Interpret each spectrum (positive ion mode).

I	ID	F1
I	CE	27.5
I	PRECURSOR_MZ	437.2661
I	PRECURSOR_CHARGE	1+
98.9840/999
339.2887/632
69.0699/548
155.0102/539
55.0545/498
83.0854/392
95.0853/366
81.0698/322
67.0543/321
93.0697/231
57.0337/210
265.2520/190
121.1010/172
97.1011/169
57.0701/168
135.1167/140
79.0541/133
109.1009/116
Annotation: [M+H]+ of C21H41O7P. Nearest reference: LPA 18:1; the fit is partial. Class: lysophosphatidic acid.
Fragment ions: 81.0698: C6H9+ | 83.0854: C6H11+ | 93.0697: C7H9+ | 95.0853: C7H11+ | 97.1011: C7H13+ | 98.9840: H4O4P+ | 109.1009: C8H13+ | 121.1010: C9H13+ | 135.1167: C10H15+ | 155.0102: C3H8O5P+ | 265.2520: C18H33O+ loss of C3H9O6P | 339.2887: C21H39O3+ loss of H3PO4

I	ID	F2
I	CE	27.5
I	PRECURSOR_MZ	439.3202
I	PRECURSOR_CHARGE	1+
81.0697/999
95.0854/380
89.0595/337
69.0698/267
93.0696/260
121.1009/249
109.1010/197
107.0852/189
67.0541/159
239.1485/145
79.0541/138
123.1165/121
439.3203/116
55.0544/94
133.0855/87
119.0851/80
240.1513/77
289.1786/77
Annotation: Best ion formula, uncertain: C29H43O3+. (p = 0.78).
Fragment ions: 55.0544: C4H7+ | 67.0541: C5H7+ | 69.0698: C5H9+ | 79.0541: C6H7+ | 81.0697: C6H9+ | 93.0696: C7H9+ | 95.0854: C7H11+ | 107.0852: C8H11+ | 109.1010: C8H13+ | 119.0851: C9H11+ | 121.1009: C9H13+ | 123.1165: C9H15+ | 289.1786: C18H25O3+ loss of C11H18 | 439.3203: C29H43O3+ precursor

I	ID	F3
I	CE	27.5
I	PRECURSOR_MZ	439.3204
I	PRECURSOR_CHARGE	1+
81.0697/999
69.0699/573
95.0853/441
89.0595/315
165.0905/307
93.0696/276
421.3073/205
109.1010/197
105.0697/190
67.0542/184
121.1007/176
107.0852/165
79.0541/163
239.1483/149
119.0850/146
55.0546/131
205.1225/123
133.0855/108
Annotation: The ion is C29H43O3+. Class: Prenol lipids. (p = 1.00).
Possible structures (probability): CC(C)=CCCC(C)=CCCC(C)=CCCC(C)(O)CCC12OC1(C)C(=O)C(C)=C(C)C2=O as [M+H-H2O]+, p=0.18 | CC(C)=CCCC(C)=CCCC(C)=CCCC(C)(O)CCC1=C(C)C(=O)C2(C)OC2(C)C1=O as [M+H-H2O]+, p=0.07 | CC(C)=CCCC(C)=CCCC(C)=CCCC1(C)CCc2c(C=O)c(O)c(C)c(C)c2O1 as [M+H]+, p=0.07 | something else, p=0.68
Fragment ions: 55.0546: C4H7+ | 67.0542: C5H7+ | 69.0699: C5H9+ | 79.0541: C6H7+ | 81.0697: C6H9+ | 93.0696: C7H9+ | 95.0853: C7H11+ | 105.0697: C8H9+ | 107.0852: C8H11+ | 109.1010: C8H13+ | 119.0850: C9H11+ | 121.1007: C9H13+ | 165.0905: C10H13O2+ | 205.1225: C13H17O2+

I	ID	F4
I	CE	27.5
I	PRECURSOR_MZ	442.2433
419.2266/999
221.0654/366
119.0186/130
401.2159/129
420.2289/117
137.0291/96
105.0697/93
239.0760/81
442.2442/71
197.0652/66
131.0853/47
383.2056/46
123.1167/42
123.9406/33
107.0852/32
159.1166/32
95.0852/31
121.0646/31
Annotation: No annotation.

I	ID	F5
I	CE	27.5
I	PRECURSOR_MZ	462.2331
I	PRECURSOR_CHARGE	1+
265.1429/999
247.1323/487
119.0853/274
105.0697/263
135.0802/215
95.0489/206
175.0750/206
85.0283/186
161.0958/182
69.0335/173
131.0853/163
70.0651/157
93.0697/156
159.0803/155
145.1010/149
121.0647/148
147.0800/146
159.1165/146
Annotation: The ion is C21H36NO10+. (p = 0.99).
Fragment ions: 69.0335: C4H5O+ | 85.0283: C4H5O2+ | 93.0697: C7H9+ | 95.0489: C6H7O+ | 105.0697: C8H9+ | 119.0853: C9H11+ | 121.0647: C8H9O+ | 131.0853: C10H11+ | 135.0802: C9H11O+ | 145.1010: C11H13+ | 147.0800: C10H11O+ | 159.0803: C11H11O+ | 159.1165: C12H15+ | 161.0958: C11H13O+ | 175.0750: C11H11O2+ | 247.1323: C15H19O3+ | 265.1429: C15H21O4+ loss of C6H15NO6

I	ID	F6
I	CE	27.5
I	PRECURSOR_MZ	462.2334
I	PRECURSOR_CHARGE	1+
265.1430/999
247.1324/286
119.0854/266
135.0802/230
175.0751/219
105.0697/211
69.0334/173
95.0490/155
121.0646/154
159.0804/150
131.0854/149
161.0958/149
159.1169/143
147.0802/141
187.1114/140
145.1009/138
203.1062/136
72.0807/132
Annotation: The ion is C21H36NO10+. Class: Prenol lipids. (p = 0.99).
Fragment ions: 69.0334: C4H5O+ | 95.0490: C6H7O+ | 105.0697: C8H9+ | 119.0854: C9H11+ | 121.0646: C8H9O+ | 131.0854: C10H11+ | 135.0802: C9H11O+ | 145.1009: C11H13+ | 147.0802: C10H11O+ | 159.0804: C11H11O+ | 159.1169: C12H15+ | 161.0958: C11H13O+ | 175.0751: C11H11O2+ | 187.1114: C13H15O+ | 203.1062: C13H15O2+ | 247.1324: C15H19O3+ | 265.1430: C15H21O4+ loss of C6H15NO6

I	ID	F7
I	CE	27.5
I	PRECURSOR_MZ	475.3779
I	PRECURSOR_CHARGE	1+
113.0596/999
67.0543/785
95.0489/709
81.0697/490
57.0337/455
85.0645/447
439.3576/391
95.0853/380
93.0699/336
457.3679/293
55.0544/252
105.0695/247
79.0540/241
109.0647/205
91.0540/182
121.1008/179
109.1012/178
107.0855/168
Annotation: The ion is C30H51O4+. (p = 0.94).
Fragment ions: 55.0544: C4H7+ | 57.0337: C3H5O+ | 67.0543: C5H7+ | 79.0540: C6H7+ | 81.0697: C6H9+ | 85.0645: C5H9O+ | 91.0540: C7H7+ | 93.0699: C7H9+ | 95.0489: C6H7O+ | 95.0853: C7H11+ | 105.0695: C8H9+ | 107.0855: C8H11+ | 109.0647: C7H9O+ | 109.1012: C8H13+ | 113.0596: C6H9O2+ | 121.1008: C9H13+ | 439.3576: C30H47O2+ loss of 2 H2O | 457.3679: C30H49O3+ loss of H2O

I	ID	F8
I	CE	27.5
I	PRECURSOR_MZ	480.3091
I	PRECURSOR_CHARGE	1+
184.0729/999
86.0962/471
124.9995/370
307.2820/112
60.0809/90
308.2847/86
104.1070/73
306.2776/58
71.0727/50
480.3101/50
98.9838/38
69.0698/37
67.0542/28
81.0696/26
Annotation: Level 3: LPC 15:1 | C23H46NO7P | [M+H]+.
Fragment ions: 60.0809: C3H10N+ | 86.0962: C5H12N+ | 104.1070: C5H14NO+ | 124.9995: C2H6O4P+ | 184.0729: C5H15NO4P+ | 306.2776: C20H36NO+ loss of C3H11O6P | 480.3101: C23H47NO7P+ precursor

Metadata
Source given for the study: Manihot esculenta
Mass spectrometer: Q Exactive
Dataset: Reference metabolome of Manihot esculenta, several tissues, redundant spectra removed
